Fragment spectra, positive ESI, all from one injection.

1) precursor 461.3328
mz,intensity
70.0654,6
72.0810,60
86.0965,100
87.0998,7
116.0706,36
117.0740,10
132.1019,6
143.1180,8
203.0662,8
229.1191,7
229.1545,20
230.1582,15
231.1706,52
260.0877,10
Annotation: Ion formula C22H45N4O6+; adduct and structure open. Class: Carboxylic acids and derivatives. Confidence 0.98. Observed at 45 s.
Peak formulas, by exact mass: 70.0654 = C4H8N+; 72.0810 = C4H10N+; 86.0965 = C5H12N+; 116.0706 = C5H10NO2+; 132.1019 = C6H14NO2+; 143.1180 = C7H15N2O+; 203.0662 = C7H11N2O5+; 229.1191 = C10H17N2O4+; 229.1545 = C11H21N2O3+; 231.1706 = C11H23N2O3+

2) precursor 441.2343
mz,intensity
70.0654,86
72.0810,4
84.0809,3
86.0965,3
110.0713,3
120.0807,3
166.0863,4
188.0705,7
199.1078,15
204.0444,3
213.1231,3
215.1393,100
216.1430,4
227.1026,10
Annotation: C20H33N4O7+; most likely C20H32N4O7 as [M+H]+. No structure assigned. Class: Polypeptides. Confidence 0.99. Observed at 46 s.
Possible structures for C20H32N4O7 [M+H]+ (probability): CC(C)C(NC(=O)C1CCCN1C(=O)C(CCC(=O)O)NC(=O)C1CCCN1)C(=O)O (in silico), p=0.17; CC(C)C(NC(=O)C1CCCN1C(=O)C1CCCN1C(=O)C(N)CCC(=O)O)C(=O)O (in silico), p=0.05; none of these, p=0.78
Peak formulas, by exact mass: 70.0654 = C4H8N+; 188.0705 = C11H10NO2+; 199.1078 = C9H15N2O3+; 215.1393 = C10H19N2O3+; 227.1026 = C10H15N2O4+

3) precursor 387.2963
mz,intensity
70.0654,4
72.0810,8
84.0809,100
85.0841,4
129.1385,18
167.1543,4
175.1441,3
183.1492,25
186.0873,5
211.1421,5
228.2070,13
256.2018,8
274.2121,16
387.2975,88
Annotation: C19H39N4O4+; most likely C19H38N4O4 as [M+H]+. No structure assigned. Confidence 0.97. Observed at 46 s.
Peak formulas, by exact mass: 72.0810 = C4H10N+; 84.0809 = C5H10N+; 129.1385 = C7H17N2+; 167.1543 = C10H19N2+; 183.1492 = C10H19N2O+; 186.0873 = C7H12N3O3+; 228.2070 = C12H26N3O+ loss of C7H13NO3; 256.2018 = C13H26N3O2+ loss of C6H13NO2; 274.2121 = C13H28N3O3+ loss of C6H11NO; 387.2975 = C19H39N4O4+ precursor

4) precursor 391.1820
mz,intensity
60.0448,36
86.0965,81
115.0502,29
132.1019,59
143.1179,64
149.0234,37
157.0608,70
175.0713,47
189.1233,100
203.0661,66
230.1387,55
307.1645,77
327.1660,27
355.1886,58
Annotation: C15H27N4O8+; most likely C15H26N4O8 as [M+H]+. No structure assigned. Class: Polypeptides. Confidence 0.96. Observed at 46 s.
Possible structures for C15H26N4O8 [M+H]+ (probability): CC(C)CC(NC(=O)CNC(=O)C(CC(=O)O)NC(=O)C(N)CO)C(=O)O (in silico), p=0.12; CCC(C)C(NC(=O)CNC(=O)C(CC(=O)O)NC(=O)C(N)CO)C(=O)O (in silico), p=0.05; none of these, p=0.83
Peak formulas, by exact mass: 60.0448 = C2H6NO+; 86.0965 = C5H12N+; 115.0502 = C4H7N2O2+; 132.1019 = C6H14NO2+; 143.1179 = C7H15N2O+; 149.0234 = C8H5O3+; 157.0608 = C6H9N2O3+; 175.0713 = C6H11N2O4+; 189.1233 = C8H17N2O3+; 203.0661 = C7H11N2O5+ loss of C8H16N2O3; 230.1387 = C11H20NO4+ loss of C4H7N3O4; 327.1660 = C14H23N4O5+ loss of CH2O2 + H2O

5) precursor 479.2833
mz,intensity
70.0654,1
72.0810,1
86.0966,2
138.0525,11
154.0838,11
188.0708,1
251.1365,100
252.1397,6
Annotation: Ion formula C22H40N4NaO6+; adduct and structure open. Class: Carboxylic acids and derivatives. Confidence 0.97. Observed at 46 s.
Peak formulas, by exact mass: 138.0525 = C5H9NNaO2+; 154.0838 = C6H13NNaO2+; 251.1365 = C11H20N2NaO3+

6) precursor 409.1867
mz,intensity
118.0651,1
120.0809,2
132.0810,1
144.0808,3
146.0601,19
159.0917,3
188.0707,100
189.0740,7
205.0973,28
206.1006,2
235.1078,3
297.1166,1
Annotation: Ion formula C22H25N4O4+; adduct and structure open. Confidence 0.99. Observed at 47 s.
Possible structures for C11H12N2O2 [2M+H]+ (probability): Tryptophan, NC(Cc1c[nH]c2ccccc12)C(=O)O, p=0.30; none of these, p=0.70
Peak formulas, by exact mass: 146.0601 = C9H8NO+; 188.0707 = C11H10NO2+; 205.0973 = C11H13N2O2+

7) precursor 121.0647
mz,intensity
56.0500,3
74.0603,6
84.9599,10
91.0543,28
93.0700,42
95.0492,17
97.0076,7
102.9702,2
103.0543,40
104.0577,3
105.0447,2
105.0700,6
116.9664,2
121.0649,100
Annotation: Ion formula C8H9O+; adduct and structure open. Confidence 1.00. Observed at 47 s.
Peak formulas, by exact mass: 91.0543 = C7H7+ loss of CH2O; 93.0700 = C7H9+ loss of CO; 95.0492 = C6H7O+ loss of C2H2; 103.0543 = C8H7+ loss of H2O; 121.0649 = C8H9O+ precursor

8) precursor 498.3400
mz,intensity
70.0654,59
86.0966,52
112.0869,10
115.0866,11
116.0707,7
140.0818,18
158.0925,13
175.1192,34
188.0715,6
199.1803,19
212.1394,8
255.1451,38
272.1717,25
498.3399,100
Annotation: Ion formula C23H44N7O5+; adduct and structure open. Class: Polypeptides. Confidence 1.00. Observed at 48 s.
Peak formulas, by exact mass: 70.0654 = C4H8N+; 86.0966 = C5H12N+; 112.0869 = C5H10N3+; 115.0866 = C5H11N2O+; 116.0707 = C5H10NO2+; 140.0818 = C6H10N3O+; 158.0925 = C6H12N3O2+; 175.1192 = C6H15N4O2+; 188.0715 = C11H10NO2+; 199.1803 = C11H23N2O+; 212.1394 = C10H18N3O2+; 255.1451 = C11H19N4O3+; 272.1717 = C11H22N5O3+; 498.3399 = C23H44N7O5+ precursor

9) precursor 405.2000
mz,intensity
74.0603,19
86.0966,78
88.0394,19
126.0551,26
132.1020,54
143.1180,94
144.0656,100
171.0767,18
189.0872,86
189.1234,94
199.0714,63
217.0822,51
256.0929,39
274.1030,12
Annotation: C16H29N4O8+; most likely C16H28N4O8 as [M+H]+. No structure assigned. Class: Polypeptides. Confidence 1.00. Observed at 49 s.
Peak formulas, by exact mass: 74.0603 = C3H8NO+; 86.0966 = C5H12N+; 88.0394 = C3H6NO2+; 126.0551 = C6H8NO2+; 132.1020 = C6H14NO2+; 143.1180 = C7H15N2O+; 144.0656 = C6H10NO3+; 171.0767 = C7H11N2O3+; 189.0872 = C7H13N2O4+; 189.1234 = C8H17N2O3+; 199.0714 = C8H11N2O4+; 217.0822 = C8H13N2O5+ loss of C8H16N2O3; 256.0929 = C10H14N3O5+ loss of C6H15NO3; 274.1030 = C10H16N3O6+ loss of C6H13NO2

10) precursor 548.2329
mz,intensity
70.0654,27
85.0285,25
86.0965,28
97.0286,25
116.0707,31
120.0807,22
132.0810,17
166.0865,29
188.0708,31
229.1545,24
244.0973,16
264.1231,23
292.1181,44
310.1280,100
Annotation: Tentative composition C24H38NO13+. Confidence 0.62. Observed at 50 s.
Peak formulas, by exact mass: 70.0654 = C4H8N+; 85.0285 = C4H5O2+; 86.0965 = C5H12N+; 97.0286 = C5H5O2+; 116.0707 = C5H10NO2+; 120.0807 = C8H10N+; 132.0810 = C9H10N+; 166.0865 = C9H12NO2+; 188.0708 = C11H10NO2+; 244.0973 = C14H14NO3+; 264.1231 = C14H18NO4+; 292.1181 = C15H18NO5+; 310.1280 = C15H20NO6+

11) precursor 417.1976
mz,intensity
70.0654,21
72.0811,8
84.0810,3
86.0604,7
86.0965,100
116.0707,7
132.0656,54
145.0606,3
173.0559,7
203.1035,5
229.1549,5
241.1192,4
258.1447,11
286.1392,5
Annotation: C17H29N4O8+; most likely C17H28N4O8 as [M+H]+. No structure assigned. Class: Carboxylic acids and derivatives. Confidence 0.97. Observed at 50 s.
Possible structures for C17H28N4O8 [M+H]+ (probability): CCC(C)C(NC(=O)C(CC(=O)O)NC(=O)CN)C(=O)N1CC(O)CC1C(=O)O (in silico), p=0.15; CC(C)CC(NC(=O)C(CC(=O)O)NC(=O)CN)C(=O)N1CC(O)CC1C(=O)O (in silico), p=0.04; none of these, p=0.81
Peak formulas, by exact mass: 70.0654 = C4H8N+; 72.0811 = C4H10N+; 86.0604 = C4H8NO+; 86.0965 = C5H12N+; 116.0707 = C5H10NO2+; 132.0656 = C5H10NO3+; 173.0559 = C6H9N2O4+; 203.1035 = C8H15N2O4+; 229.1549 = C11H21N2O3+ loss of C6H8N2O5; 258.1447 = C11H20N3O4+ loss of C6H9NO4; 286.1392 = C12H20N3O5+ loss of C5H9NO3

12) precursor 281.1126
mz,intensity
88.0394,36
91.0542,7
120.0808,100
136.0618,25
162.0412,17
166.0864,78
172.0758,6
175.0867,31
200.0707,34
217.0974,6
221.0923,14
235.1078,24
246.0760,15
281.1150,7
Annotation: C13H16N2O5, seen as [M+H]+. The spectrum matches Asp-Phe, NC(CC(=O)O)C(=O)NC(Cc1ccccc1)C(=O)O (MSI level 2). (Organic acids and derivatives / Carboxylic acids and derivatives). Observed at 50 s.
Peak formulas, by exact mass: 88.0394 = C3H6NO2+ loss of C10H11NO3; 91.0542 = C7H7+ benzyl/tropylium; 120.0808 = C8H10N+ phenylalanine immonium; 166.0864 = C9H12NO2+ loss of C4H5NO3; 172.0758 = C11H10NO+ loss of C2H7NO4; 175.0867 = C10H11N2O+ loss of C3H6O4; 200.0707 = C12H10NO2+ loss of CH7NO3; 217.0974 = C12H13N2O2+ loss of CH2O2 + H2O; 221.0923 = C11H13N2O3+ loss of C2H4O2; 235.1078 = C12H15N2O3+ loss of CH2O2; 246.0760 = C13H12NO4+ loss of H2O + NH3; 281.1150 = C13H17N2O5+ precursor

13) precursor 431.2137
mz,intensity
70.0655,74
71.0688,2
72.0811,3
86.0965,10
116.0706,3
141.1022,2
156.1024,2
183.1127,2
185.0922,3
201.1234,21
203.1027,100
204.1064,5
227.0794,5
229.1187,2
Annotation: C18H31N4O8+; most likely C18H30N4O8 as [M+H]+. No structure assigned. Class: Polypeptides. Confidence 1.00. Observed at 51 s.
Possible structures for C18H30N4O8 [M+H]+ (probability): CCC(C)C(NC(=O)C(N)CC(=O)O)C(=O)N1CCCC1C(=O)NC(CO)C(=O)O (in silico), p=0.11; CC(C)CC(NC(=O)C(N)CC(=O)O)C(=O)N1CCCC1C(=O)NC(CO)C(=O)O (in silico), p=0.06; none of these, p=0.83
Peak formulas, by exact mass: 70.0655 = C4H8N+; 86.0965 = C5H12N+; 201.1234 = C9H17N2O3+; 203.1027 = C8H15N2O4+

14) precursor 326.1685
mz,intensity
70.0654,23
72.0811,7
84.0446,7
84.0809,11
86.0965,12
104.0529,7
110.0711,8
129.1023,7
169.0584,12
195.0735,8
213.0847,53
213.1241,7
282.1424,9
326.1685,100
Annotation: C13H25N3NaO5+; most likely C13H25N3O5 as [M+Na]+. No structure assigned. Confidence 0.93. Observed at 52 s.
Peak formulas, by exact mass: 70.0654 = C4H8N+; 72.0811 = C4H10N+; 84.0446 = C4H6NO+; 84.0809 = C5H10N+; 86.0965 = C5H12N+; 110.0711 = C5H8N3+; 129.1023 = C6H13N2O+ loss of C7H12NNaO4; 169.0584 = C5H10N2NaO3+ loss of C8H15NO2; 195.0735 = C7H12N2NaO3+ loss of C6H13NO2; 213.0847 = C7H14N2NaO4+ loss of C6H11NO; 213.1241 = C10H17N2O3+ loss of C3H8NNaO2; 282.1424 = C11H21N3NaO4+ loss of C2H4O; 326.1685 = C13H25N3NaO5+ precursor

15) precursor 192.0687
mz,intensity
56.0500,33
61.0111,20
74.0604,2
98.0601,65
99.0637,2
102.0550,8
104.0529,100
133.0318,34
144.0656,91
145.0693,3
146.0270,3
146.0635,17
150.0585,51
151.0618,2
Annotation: [M+H]+ of N-acetyl-dl-methionine (C7H13NO3S); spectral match. CSCCC(NC(C)=O)C(=O)O The isomer CCCC(=O)NC(CS)C(=O)O fits about as well. (Organic acids and derivatives > Carboxylic acids and derivatives). Observed at 53 s.
Peak formulas, by exact mass: 56.0500 = C3H6N+ loss of C4H8O3S; 61.0111 = C2H5S+ loss of C5H9NO3; 98.0601 = C5H8NO+ loss of C2H6O2S; 102.0550 = C4H8NO2+ loss of C3H6OS; 104.0529 = C4H10NS+ loss of C3H4O3; 133.0318 = C5H9O2S+ loss of C2H5NO; 144.0656 = C6H10NO3+ loss of CH4S; 146.0635 = C6H12NOS+ loss of CH2O2; 150.0585 = C5H12NO2S+ loss of C2H2O

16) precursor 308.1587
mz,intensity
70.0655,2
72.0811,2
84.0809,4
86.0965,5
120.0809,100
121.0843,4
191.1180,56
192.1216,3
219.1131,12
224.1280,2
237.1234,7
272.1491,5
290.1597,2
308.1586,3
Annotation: C15H22N3O4+; most likely C15H21N3O4 as [M+H]+. No structure assigned. Class: Polypeptides. Confidence 0.99. Observed at 53 s.
Possible structures for C15H21N3O4 [M+H]+ (probability): Phe-Ala-Ala, CC(NC(=O)C(C)NC(=O)C(N)Cc1ccccc1)C(=O)O, p=0.45; H-Ala-Phe-Ala-OH, CC(N)C(=O)NC(Cc1ccccc1)C(=O)NC(C)C(=O)O, p=0.04; none of these, p=0.51
Peak formulas, by exact mass: 86.0965 = C5H12N+; 120.0809 = C8H10N+ loss of C7H12N2O4; 191.1180 = C11H15N2O+ loss of C4H7NO3; 219.1131 = C12H15N2O2+ loss of C3H7NO2; 237.1234 = C12H17N2O3+ loss of C3H5NO; 308.1586 = C15H22N3O4+ precursor

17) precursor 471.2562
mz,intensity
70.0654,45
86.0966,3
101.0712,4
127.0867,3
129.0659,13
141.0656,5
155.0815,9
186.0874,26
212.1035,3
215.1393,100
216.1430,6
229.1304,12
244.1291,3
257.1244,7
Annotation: Ion formula C20H35N6O7+; adduct and structure open. Class: Polypeptides. Confidence 0.96. Observed at 53 s.
Peak formulas, by exact mass: 70.0654 = C4H8N+; 101.0712 = C4H9N2O+; 129.0659 = C5H9N2O2+; 141.0656 = C6H9N2O2+; 155.0815 = C7H11N2O2+; 186.0874 = C7H12N3O3+; 215.1393 = C10H19N2O3+; 229.1304 = C9H17N4O3+; 257.1244 = C10H17N4O4+

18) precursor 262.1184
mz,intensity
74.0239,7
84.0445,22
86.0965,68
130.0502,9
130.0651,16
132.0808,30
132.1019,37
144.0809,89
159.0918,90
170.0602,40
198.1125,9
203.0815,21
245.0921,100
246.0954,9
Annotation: [M+H]+ of C13H15N3O3. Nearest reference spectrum Trp-gly, OC(=O)CNC(=O)C(N)Cc1c[nH]c2ccccc12; the fit is partial, so an isomer is as likely. Observed at 55 s.
Peak formulas, by exact mass: 74.0239 = C2H4NO2+ loss of C11H12N2O; 130.0651 = C9H8N+ loss of C4H8N2O3; 132.0808 = C9H10N+ loss of C4H6N2O3; 144.0809 = C10H10N+ loss of C3H6N2O3; 159.0918 = C10H11N2+ loss of C3H5NO3; 170.0602 = C11H8NO+ loss of C2H8N2O2; 203.0815 = C11H11N2O2+ loss of C2H5NO; 245.0921 = C13H13N2O3+ loss of NH3

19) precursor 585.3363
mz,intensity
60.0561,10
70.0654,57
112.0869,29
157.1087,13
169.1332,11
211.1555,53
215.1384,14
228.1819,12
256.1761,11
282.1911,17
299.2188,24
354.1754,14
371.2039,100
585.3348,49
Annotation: C25H45N8O8+; most likely C25H44N8O8 as [M+H]+. No structure assigned. Class: Polypeptides. Confidence 0.93. Observed at 55 s.
Possible structures for C25H44N8O8 [M+H]+ (probability): CC(C)C(NC(=O)C1CCCN1C(=O)C(CC(=O)O)NC(=O)C(NC(=O)C(N)CCCNC(=N)N)C(C)C)C(=O)O (in silico), p=0.16; none of these, p=0.84
Peak formulas, by exact mass: 70.0654 = C4H8N+; 112.0869 = C5H10N3+; 157.1087 = C6H13N4O+; 169.1332 = C9H17N2O+; 211.1555 = C10H19N4O+; 215.1384 = C10H19N2O3+; 228.1819 = C10H22N5O+; 256.1761 = C11H22N5O2+; 282.1911 = C12H28NO6+; 299.2188 = C13H27N6O2+; 371.2039 = C15H27N6O5+; 585.3348 = C25H45N8O8+ precursor

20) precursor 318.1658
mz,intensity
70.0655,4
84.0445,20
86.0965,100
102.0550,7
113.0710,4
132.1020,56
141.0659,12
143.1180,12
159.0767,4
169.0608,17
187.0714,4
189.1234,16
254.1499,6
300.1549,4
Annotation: C13H24N3O6+; most likely C13H23N3O6 as [M+H]+. No structure assigned. Class: Carboxylic acids and derivatives. Confidence 1.00. Observed at 56 s.
Possible structures for C13H23N3O6 [M+H]+ (probability): Glu-Gly-Leu, CC(C)CC(NC(=O)CNC(=O)C(N)CCC(=O)O)C(=O)O, p=0.16; Glu-Gly-Ile, CCC(C)C(NC(=O)CNC(=O)C(N)CCC(=O)O)C(=O)O, p=0.08; none of these, p=0.76
Peak formulas, by exact mass: 84.0445 = C4H6NO+; 86.0965 = C5H12N+; 102.0550 = C4H8NO2+; 132.1020 = C6H14NO2+ loss of C7H10N2O4; 141.0659 = C6H9N2O2+ loss of C7H15NO4; 143.1180 = C7H15N2O+ loss of C6H9NO5; 159.0767 = C6H11N2O3+ loss of C7H13NO3; 169.0608 = C7H9N2O3+ loss of C6H15NO3; 187.0714 = C7H11N2O4+ loss of C6H13NO2; 189.1234 = C8H17N2O3+ loss of C5H7NO3; 254.1499 = C12H20N3O3+ loss of CH2O2 + H2O

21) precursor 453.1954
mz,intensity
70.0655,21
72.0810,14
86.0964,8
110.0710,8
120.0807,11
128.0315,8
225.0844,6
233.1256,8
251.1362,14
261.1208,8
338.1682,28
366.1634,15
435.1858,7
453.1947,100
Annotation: C18H30N4NaO8+; most likely C18H30N4O8 as [M+Na]+. No structure assigned. Class: Polypeptides. Confidence 0.99. Observed at 57 s.
Peak formulas, by exact mass: 70.0655 = C4H8N+; 72.0810 = C4H10N+; 86.0964 = C5H12N+; 110.0710 = C5H8N3+; 120.0807 = C8H10N+; 128.0315 = C3H7NNaO3+; 225.0844 = C8H14N2NaO4+; 233.1256 = C11H18N2NaO2+; 251.1362 = C11H20N2NaO3+; 261.1208 = C12H18N2NaO3+ loss of C6H12N2O5; 338.1682 = C14H25N3NaO5+ loss of C4H5NO3; 366.1634 = C15H25N3NaO6+ loss of C3H5NO2; 435.1858 = C18H28N4NaO7+ loss of H2O; 453.1947 = C18H30N4NaO8+ precursor

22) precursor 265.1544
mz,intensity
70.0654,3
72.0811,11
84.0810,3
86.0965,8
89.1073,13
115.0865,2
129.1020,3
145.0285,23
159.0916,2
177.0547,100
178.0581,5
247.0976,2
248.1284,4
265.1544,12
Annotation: Neutral formula C14H20N2O3 ([M+H]+); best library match Feruloylputrescine, SMILES COc1cc(C=CC(=O)NCCCCN)ccc1O. (Phenylpropanoids and polyketides > Cinnamic acids and derivatives). Observed at 58 s.
Peak formulas, by exact mass: 72.0811 = C4H10N+ loss of C10H11NO3; 89.1073 = C4H13N2+ loss of C10H8O3; 115.0865 = C5H11N2O+ loss of C9H10O2; 145.0285 = C9H5O2+ loss of C5H16N2O; 177.0547 = C10H9O3+ feruloyl acylium; 248.1284 = C14H18NO3+ loss of NH3; 265.1544 = C14H21N2O3+ precursor

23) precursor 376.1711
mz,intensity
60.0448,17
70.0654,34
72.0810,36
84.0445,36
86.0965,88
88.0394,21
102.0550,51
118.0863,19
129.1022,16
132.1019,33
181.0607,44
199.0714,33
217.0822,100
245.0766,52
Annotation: C15H26N3O8+; most likely C15H25N3O8 as [M+H]+. No structure assigned. Class: Polypeptides. Confidence 0.94. Observed at 58 s.
Possible structures for C15H25N3O8 [M+H]+ (probability): Asp-Glu-Leu, CC(C)CC(NC(=O)C(CCC(=O)O)NC(=O)C(N)CC(=O)O)C(=O)O, p=0.10; Asp-Glu-Ile, CCC(C)C(NC(=O)C(CCC(=O)O)NC(=O)C(N)CC(=O)O)C(=O)O, p=0.07; Glu-Asp-Ile, CCC(C)C(NC(=O)C(CC(=O)O)NC(=O)C(N)CCC(=O)O)C(=O)O, p=0.04; none of these, p=0.79
Peak formulas, by exact mass: 60.0448 = C2H6NO+; 70.0654 = C4H8N+; 72.0810 = C4H10N+; 84.0445 = C4H6NO+; 86.0965 = C5H12N+; 88.0394 = C3H6NO2+; 102.0550 = C4H8NO2+; 118.0863 = C5H12NO2+; 129.1022 = C6H13N2O+; 132.1019 = C6H14NO2+; 181.0607 = C8H9N2O3+ loss of C7H17NO5; 199.0714 = C8H11N2O4+ loss of C7H15NO4; 217.0822 = C8H13N2O5+ loss of C7H13NO3; 245.0766 = C9H13N2O6+ loss of C6H13NO2

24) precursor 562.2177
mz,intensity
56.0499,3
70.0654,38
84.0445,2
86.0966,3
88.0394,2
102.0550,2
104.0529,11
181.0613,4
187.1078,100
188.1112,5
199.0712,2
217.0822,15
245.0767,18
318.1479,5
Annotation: C22H36N5O10S+; most likely C22H35N5O10S as [M+H]+. No structure assigned. Class: Polypeptides. Confidence 0.99. Observed at 59 s.
Possible structures for C22H35N5O10S [M+H]+ (probability): CSCCC(NC(=O)C(CCC(=O)O)NC(=O)C(N)CC(=O)O)C(=O)N1CCCC1C(=O)NC(C)C(=O)O (in silico), p=0.16; none of these, p=0.84
Peak formulas, by exact mass: 70.0654 = C4H8N+; 104.0529 = C4H10NS+; 181.0613 = C8H9N2O3+; 187.1078 = C8H15N2O3+; 217.0822 = C8H13N2O5+; 245.0767 = C9H13N2O6+

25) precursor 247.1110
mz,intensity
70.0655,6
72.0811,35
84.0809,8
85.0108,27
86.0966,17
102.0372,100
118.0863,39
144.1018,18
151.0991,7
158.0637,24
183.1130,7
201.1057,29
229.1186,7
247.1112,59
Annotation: C10H19N2O3S+; most likely C10H18N2O3S as [M+H]+. No structure assigned. Confidence 0.91. Observed at 60 s.
Peak formulas, by exact mass: 70.0655 = C4H8N+ loss of C6H11NO3S; 72.0811 = C4H10N+ loss of C6H9NO3S; 84.0809 = C5H10N+ loss of C5H9NO3S; 85.0108 = C4H5S+ loss of C6H14N2O3; 86.0966 = C5H12N+ loss of C5H7NO3S; 102.0372 = C4H8NS+ loss of C6H11NO3; 118.0863 = C5H12NO2+ loss of C5H7NOS; 144.1018 = C7H14NO2+ loss of C3H5NOS; 158.0637 = C7H12NOS+ loss of C3H7NO2; 183.1130 = C9H15N2O2+ loss of CH4OS; 201.1057 = C9H17N2OS+ loss of CH2O2; 247.1112 = C10H19N2O3S+ precursor

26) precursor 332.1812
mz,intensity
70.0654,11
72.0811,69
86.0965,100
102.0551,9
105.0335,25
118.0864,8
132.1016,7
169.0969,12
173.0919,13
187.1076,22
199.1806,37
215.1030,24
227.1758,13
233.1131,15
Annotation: C14H26N3O6+; most likely C14H25N3O6 as [M+H]+. No structure assigned. Confidence 0.94. Observed at 61 s.
Peak formulas, by exact mass: 70.0654 = C4H8N+; 72.0811 = C4H10N+; 86.0965 = C5H12N+; 102.0551 = C4H8NO2+; 105.0335 = C7H5O+; 118.0864 = C5H12NO2+; 132.1016 = C6H14NO2+; 169.0969 = C8H13N2O2+ loss of C6H13NO4; 173.0919 = C7H13N2O3+ loss of C7H13NO3; 187.1076 = C8H15N2O3+ loss of C6H11NO3; 199.1806 = C11H23N2O+ loss of C3H3NO5; 215.1030 = C9H15N2O4+ loss of C5H11NO2; 227.1758 = C12H23N2O2+ loss of C2H3NO4; 233.1131 = C9H17N2O5+ loss of C5H9NO

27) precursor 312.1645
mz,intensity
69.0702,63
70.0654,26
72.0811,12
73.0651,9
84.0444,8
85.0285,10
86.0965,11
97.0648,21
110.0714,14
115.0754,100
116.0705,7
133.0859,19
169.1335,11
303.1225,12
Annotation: Ion formula C12H26NO8+; adduct and structure open. Confidence 0.99. Observed at 62 s.
Peak formulas, by exact mass: 69.0702 = C5H9+; 73.0651 = C4H9O+; 85.0285 = C4H5O2+; 97.0648 = C6H9O+; 115.0754 = C6H11O2+ loss of C6H15NO6; 133.0859 = C6H13O3+ loss of C6H13NO5

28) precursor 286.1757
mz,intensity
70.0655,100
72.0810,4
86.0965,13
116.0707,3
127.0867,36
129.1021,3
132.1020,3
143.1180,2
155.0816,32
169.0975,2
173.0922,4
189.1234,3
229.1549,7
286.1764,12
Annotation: C13H24N3O4+; most likely C13H23N3O4 as [M+H]+. No structure assigned. Confidence 1.00. Observed at 63 s.
Possible structures for C13H23N3O4 [M+H]+ (probability): Gly-Pro-Ile, CCC(C)C(NC(=O)C1CCCN1C(=O)CN)C(=O)O, p=0.16; Gly-Pro-Leu, CC(C)CC(NC(=O)C1CCCN1C(=O)CN)C(=O)O, p=0.10; none of these, p=0.74
Peak formulas, by exact mass: 70.0655 = C4H8N+; 72.0810 = C4H10N+; 86.0965 = C5H12N+; 127.0867 = C6H11N2O+ loss of C7H13NO3; 155.0816 = C7H11N2O2+ loss of C6H13NO2; 229.1549 = C11H21N2O3+ loss of C2H3NO; 286.1764 = C13H24N3O4+ precursor

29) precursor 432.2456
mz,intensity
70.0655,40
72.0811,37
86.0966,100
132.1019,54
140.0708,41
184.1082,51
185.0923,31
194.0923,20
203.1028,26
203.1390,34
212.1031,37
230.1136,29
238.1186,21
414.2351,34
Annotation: C18H34N5O7+; most likely C18H33N5O7 as [M+H]+. No structure assigned. Confidence 0.98. Observed at 64 s.
Possible structures for C18H33N5O7 [M+H]+ (probability): CC(C)CC(NC(=O)C(C)NC(=O)C(NC(=O)C(N)CCC(N)=O)C(C)O)C(=O)O (in silico), p=0.11; CCC(C)C(NC(=O)C(C)NC(=O)C(NC(=O)C(N)CCC(N)=O)C(C)O)C(=O)O (in silico), p=0.05; none of these, p=0.84
Peak formulas, by exact mass: 70.0655 = C4H8N+; 72.0811 = C4H10N+; 86.0966 = C5H12N+; 132.1019 = C6H14NO2+; 140.0708 = C7H10NO2+; 184.1082 = C8H14N3O2+; 185.0923 = C8H13N2O3+; 194.0923 = C9H12N3O2+; 203.1028 = C8H15N2O4+; 203.1390 = C9H19N2O3+; 212.1031 = C9H14N3O3+; 230.1136 = C9H16N3O4+; 238.1186 = C11H16N3O3+ loss of C7H18N2O4; 414.2351 = C18H32N5O6+ loss of H2O

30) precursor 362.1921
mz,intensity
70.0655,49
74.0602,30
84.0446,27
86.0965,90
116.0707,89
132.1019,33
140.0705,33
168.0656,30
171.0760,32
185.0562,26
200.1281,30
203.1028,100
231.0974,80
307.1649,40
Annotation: C15H28N3O7+; most likely C15H27N3O7 as [M+H]+. No structure assigned. Confidence 0.94. Observed at 64 s.
Peak formulas, by exact mass: 70.0655 = C4H8N+; 74.0602 = C3H8NO+; 84.0446 = C4H6NO+; 86.0965 = C5H12N+; 116.0707 = C5H10NO2+; 132.1019 = C6H14NO2+; 140.0705 = C7H10NO2+; 168.0656 = C8H10NO3+ loss of C7H18N2O4; 171.0760 = C7H11N2O3+ loss of C8H17NO4; 185.0562 = C7H9N2O4+ loss of C8H19NO3; 200.1281 = C10H18NO3+ loss of C5H10N2O4; 203.1028 = C8H15N2O4+ loss of C7H13NO3; 231.0974 = C9H15N2O5+ loss of C6H13NO2

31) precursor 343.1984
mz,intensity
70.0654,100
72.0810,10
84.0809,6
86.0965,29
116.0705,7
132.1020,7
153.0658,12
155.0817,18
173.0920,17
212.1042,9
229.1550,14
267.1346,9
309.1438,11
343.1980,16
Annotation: C15H27N4O5+; most likely C15H26N4O5 as [M+H]+. No structure assigned. Class: Carboxylic acids and derivatives. Confidence 0.97. Observed at 65 s.
Possible structures for C15H26N4O5 [M+H]+ (probability): Asn-Ile-Pro, CCC(C)C(NC(=O)C(N)CC(N)=O)C(=O)N1CCCC1C(=O)O, p=0.12; Asn-Leu-Pro, CC(C)CC(NC(=O)C(N)CC(N)=O)C(=O)N1CCCC1C(=O)O, p=0.05; none of these, p=0.83
Peak formulas, by exact mass: 70.0654 = C4H8N+; 72.0810 = C4H10N+; 84.0809 = C5H10N+; 86.0965 = C5H12N+; 116.0705 = C5H10NO2+; 132.1020 = C6H14NO2+; 153.0658 = C7H9N2O2+ loss of C8H18N2O3; 155.0817 = C7H11N2O2+ loss of C8H16N2O3; 173.0920 = C7H13N2O3+ loss of C8H14N2O2; 229.1550 = C11H21N2O3+ loss of C4H6N2O2; 267.1346 = C13H19N2O4+ loss of C2H8N2O; 343.1980 = C15H27N4O5+ precursor

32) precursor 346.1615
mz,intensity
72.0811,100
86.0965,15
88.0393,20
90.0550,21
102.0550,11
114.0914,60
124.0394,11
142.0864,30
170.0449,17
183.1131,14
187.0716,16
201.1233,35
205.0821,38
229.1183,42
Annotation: C14H24N3O7+; most likely C14H23N3O7 as [M+H]+. No structure assigned. Confidence 0.96. Observed at 65 s.
Possible structures for C14H23N3O7 [M+H]+ (probability): CC(=O)NC(C(=O)NC(CC(=O)O)C(=O)NC(C)C(=O)O)C(C)C (in silico), p=0.22; CC(=O)NC(C(=O)NC(C)C(=O)NC(CC(=O)O)C(=O)O)C(C)C, p=0.03; none of these, p=0.75
Peak formulas, by exact mass: 72.0811 = C4H10N+; 86.0965 = C5H12N+; 88.0393 = C3H6NO2+; 90.0550 = C3H8NO2+; 102.0550 = C4H8NO2+; 114.0914 = C6H12NO+; 124.0394 = C6H6NO2+; 142.0864 = C7H12NO2+; 170.0449 = C7H8NO4+ loss of C7H16N2O3; 183.1131 = C9H15N2O2+ loss of C5H9NO5; 187.0716 = C7H11N2O4+ loss of C7H13NO3; 201.1233 = C9H17N2O3+ loss of C5H7NO4; 205.0821 = C7H13N2O5+ loss of C7H11NO2; 229.1183 = C10H17N2O4+ loss of C4H7NO3

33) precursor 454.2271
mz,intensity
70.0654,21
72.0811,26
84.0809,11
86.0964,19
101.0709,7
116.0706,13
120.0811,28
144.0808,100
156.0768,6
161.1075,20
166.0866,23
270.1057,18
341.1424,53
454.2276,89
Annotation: C18H33N5NaO7+; most likely C18H33N5O7 as [M+Na]+. No structure assigned. Another ion of the same compound would help confirm this. Confidence 0.91. Observed at 66 s.
Peak formulas, by exact mass: 70.0654 = C4H8N+; 72.0811 = C4H10N+; 84.0809 = C5H10N+; 86.0964 = C5H12N+; 101.0709 = C4H9N2O+; 116.0706 = C5H10NO2+; 120.0811 = C8H10N+; 144.0808 = C10H10N+; 156.0768 = C6H10N3O2+; 161.1075 = C10H13N2+; 166.0866 = C9H12NO2+; 341.1424 = C12H22N4NaO6+ loss of C6H11NO; 454.2276 = C18H33N5NaO7+ precursor

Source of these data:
Organism or sample type: Homo sapiens
Acquired on: Q Exactive
Preparation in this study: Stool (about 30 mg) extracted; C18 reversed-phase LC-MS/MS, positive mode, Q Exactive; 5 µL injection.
Run details: method: C18 reversed-phase, positive mode, Q Exactive; material: feces; clinical group: inflammatory bowel disease
Title: SEED - Hyperbaric
